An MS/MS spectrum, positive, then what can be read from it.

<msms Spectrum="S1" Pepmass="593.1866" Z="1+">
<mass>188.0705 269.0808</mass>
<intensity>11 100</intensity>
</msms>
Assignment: Ion formula C28H33O14+; adduct and structure open. Observed at 131 s.
Assigned peaks: 269.0808 = C16H13O4+
Possible structures for C28H32O14 [M+H]+ (probability): COc1ccc(-c2coc3cc(OC4OC(CO)C(O)C(OC5OC(CO)C(O)C(O)C5O)C4O)ccc3c2=O)cc1, p=0.23; COc1ccc(-c2coc3cc(OC4OC(COC5OC(CO)C(O)C(O)C5O)C(O)C(O)C4O)ccc3c2=O)cc1, p=0.19; COc1ccc2c(=O)c(-c3ccc(OC4OC(CO)C(O)C(O)C4OC4OC(CO)C(O)C(O)C4O)cc3)coc2c1 (in silico), p=0.03; something else, p=0.55

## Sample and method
Sample origin: Sorghum bicolor
Mass spectrometer: Orbitrap Fusion
Preparation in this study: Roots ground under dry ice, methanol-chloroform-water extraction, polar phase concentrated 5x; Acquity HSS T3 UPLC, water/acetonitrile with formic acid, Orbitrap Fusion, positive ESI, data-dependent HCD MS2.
Strain: accession PI56
Material: root
Method: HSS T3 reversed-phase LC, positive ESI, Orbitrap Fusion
Project: Sorghum Root Metabolomics
Keywords: Sorghum, root, plant
MassIVE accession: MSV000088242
